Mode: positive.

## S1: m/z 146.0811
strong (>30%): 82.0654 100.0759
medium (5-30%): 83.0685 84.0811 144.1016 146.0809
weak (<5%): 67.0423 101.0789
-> Composition C6H12NO3+; not identified further. Likely class: Carboxylic acids and derivatives. Observed at 15 s.
Peak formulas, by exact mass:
- 82.0654: C5H8N+
- 84.0811: C5H10N+
- 100.0759: C5H10NO+
- 146.0809: precursor

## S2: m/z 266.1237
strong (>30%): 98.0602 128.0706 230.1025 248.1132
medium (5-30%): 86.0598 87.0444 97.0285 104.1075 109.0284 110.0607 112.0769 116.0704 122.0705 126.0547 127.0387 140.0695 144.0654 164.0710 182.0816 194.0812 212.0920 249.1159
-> Level 3: related to the [M+H]+ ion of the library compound, O=CC(NCC(O)C(O)CO)C(O)C(O)C(O)CO, with -H2O (-18.0106 Da). That gives C10H20NO7+. The formula is firmer than the structure. Observed at 16 s.
Peak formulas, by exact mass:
- 86.0598: C4H8NO+
- 87.0444: C4H7O2+
- 97.0285: C5H5O2+
- 98.0602: C5H8NO+
- 109.0284: C6H5O2+
- 110.0607: C6H8NO+
- 116.0704: C5H10NO2+
- 126.0547: C6H8NO2+
- 127.0387: C6H7O3+
- 128.0706: C6H10NO2+
- 144.0654: C6H10NO3+
- 164.0710: C9H10NO2+
- 182.0816: C9H12NO3+
- 194.0812: C10H12NO3+
- 212.0920: C10H14NO4+
- 230.1025: C10H16NO5+
- 248.1132: C10H18NO6+

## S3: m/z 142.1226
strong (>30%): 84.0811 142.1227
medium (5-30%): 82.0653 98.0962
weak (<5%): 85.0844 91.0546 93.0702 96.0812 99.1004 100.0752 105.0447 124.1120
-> Composition C8H16NO+; not identified further. Observed at 17 s.
Peak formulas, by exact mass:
- 82.0653: C5H8N+
- 84.0811: C5H10N+
- 93.0702: C7H9+
- 96.0812: C6H10N+
- 98.0962: C6H12N+
- 100.0752: C5H10NO+
- 124.1120: C8H14N+
- 142.1227: precursor

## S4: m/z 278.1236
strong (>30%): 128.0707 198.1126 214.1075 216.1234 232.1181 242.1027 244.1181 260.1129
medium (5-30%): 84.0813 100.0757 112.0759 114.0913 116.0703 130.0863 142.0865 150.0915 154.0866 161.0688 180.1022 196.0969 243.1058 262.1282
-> C11H20NO7+; most likely C11H19NO7 as [M+H]+. No structure assigned. Likely class: Carboxylic acids and derivatives. Observed at 18 s.
Peak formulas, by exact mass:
- 84.0813: C5H10N+
- 100.0757: C5H10NO+
- 112.0759: C6H10NO+
- 114.0913: C6H12NO+
- 116.0703: C5H10NO2+
- 128.0707: C6H10NO2+
- 130.0863: C6H12NO2+
- 142.0865: C7H12NO2+
- 150.0915: C9H12NO+
- 154.0866: C8H12NO2+
- 180.1022: C10H14NO2+
- 196.0969: C10H14NO3+
- 198.1126: C10H16NO3+
- 214.1075: C10H16NO4+
- 216.1234: C10H18NO4+
- 232.1181: C10H18NO5+
- 242.1027: C11H16NO5+
- 260.1129: C11H18NO6+
Possible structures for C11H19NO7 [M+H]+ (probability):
- O=C(CN1CCCC1C(=O)O)C(O)C(O)C(O)CO, p=0.25
- O=C(O)C1CCCN1CC1(O)OCC(O)C(O)C1O, p=0.12
- N-(1-Deoxy-1-fructosyl)proline, O=C(O)C1CCCN1CC1(O)OC(CO)C(O)C1O, p=0.07
- O=C(O)C1CCCN1C1C(O)OC(CO)C(O)C1O, p=0.05
- not listed, p=0.51

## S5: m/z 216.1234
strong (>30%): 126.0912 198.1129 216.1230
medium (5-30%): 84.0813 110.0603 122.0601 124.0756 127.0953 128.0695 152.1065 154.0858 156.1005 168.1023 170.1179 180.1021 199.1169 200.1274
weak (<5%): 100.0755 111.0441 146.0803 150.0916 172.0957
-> Composition C10H18NO4+; not identified further. Observed at 19 s.
Peak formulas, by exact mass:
- 84.0813: C5H10N+
- 100.0755: C5H10NO+
- 110.0603: C6H8NO+
- 111.0441: C6H7O2+
- 122.0601: C7H8NO+
- 124.0756: C7H10NO+
- 126.0912: C7H12NO+
- 146.0803: C6H12NO3+
- 150.0916: C9H12NO+
- 152.1065: C9H14NO+
- 154.0858: C8H12NO2+
- 168.1023: C9H14NO2+
- 170.1179: C9H16NO2+
- 180.1021: C10H14NO2+
- 198.1129: C10H16NO3+
- 216.1230: precursor

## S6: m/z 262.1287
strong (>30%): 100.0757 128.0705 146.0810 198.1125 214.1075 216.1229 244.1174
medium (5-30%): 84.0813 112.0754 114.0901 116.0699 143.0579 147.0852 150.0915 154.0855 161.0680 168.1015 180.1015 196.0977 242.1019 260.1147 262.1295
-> Composition C11H20NO6+; not identified further. Observed at 19 s.
Peak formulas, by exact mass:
- 84.0813: C5H10N+
- 100.0757: C5H10NO+
- 112.0754: C6H10NO+
- 116.0699: C5H10NO2+
- 128.0705: C6H10NO2+
- 146.0810: C6H12NO3+
- 150.0915: C9H12NO+
- 154.0855: C8H12NO2+
- 168.1015: C9H14NO2+
- 180.1015: C10H14NO2+
- 196.0977: C10H14NO3+
- 198.1125: C10H16NO3+
- 214.1075: C10H16NO4+
- 216.1229: C10H18NO4+
- 244.1174: C11H18NO5+
- 262.1295: precursor

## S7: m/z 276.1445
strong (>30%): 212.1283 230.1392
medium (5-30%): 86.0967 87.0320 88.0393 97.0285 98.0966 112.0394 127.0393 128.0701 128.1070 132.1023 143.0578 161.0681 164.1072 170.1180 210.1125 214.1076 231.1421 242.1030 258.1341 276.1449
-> Composition C12H22NO6+; not identified further. Likely class: Carboxylic acids and derivatives. Observed at 23 s.
Peak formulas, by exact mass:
- 86.0967: C5H12N+
- 88.0393: C3H6NO2+
- 97.0285: C5H5O2+
- 98.0966: C6H12N+
- 112.0394: C5H6NO2+
- 127.0393: C6H7O3+
- 128.0701: C6H10NO2+
- 128.1070: C7H14NO+
- 132.1023: C6H14NO2+
- 164.1072: C10H14NO+
- 170.1180: C9H16NO2+
- 210.1125: C11H16NO3+
- 212.1283: C11H18NO3+
- 214.1076: C10H16NO4+
- 230.1392: C11H20NO4+
- 242.1030: C11H16NO5+
- 258.1341: C12H20NO5+
- 276.1449: precursor

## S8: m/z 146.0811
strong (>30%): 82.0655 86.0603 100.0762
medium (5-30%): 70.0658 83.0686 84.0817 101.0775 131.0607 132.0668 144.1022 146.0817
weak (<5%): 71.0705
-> C6H12NO3+; most likely C6H11NO3 as [M+H]+. No structure assigned. Likely class: Carboxylic acids and derivatives. Observed at 24 s.
Peak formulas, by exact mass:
- 70.0658: C4H8N+
- 82.0655: C5H8N+
- 84.0817: C5H10N+
- 86.0603: C4H8NO+
- 100.0762: C5H10NO+
- 146.0817: precursor
Possible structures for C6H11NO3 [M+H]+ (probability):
- CN1CC(O)CC1C(=O)O, p=0.30
- O=C(O)C1CCC(O)CN1, p=0.09
- not listed, p=0.61

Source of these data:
Source given for the study: food metagenome
MS platform: maXis
This injection: material: paprika_ground; food category: food_source_plant; setting: solid material, frozen; method: C18 reverse phase UHPLC, ESI positive, Bruker maXis impact HD; extract: ethanol-water (19:1)
Dataset: GFOP - Food - Beverage - Data set 1
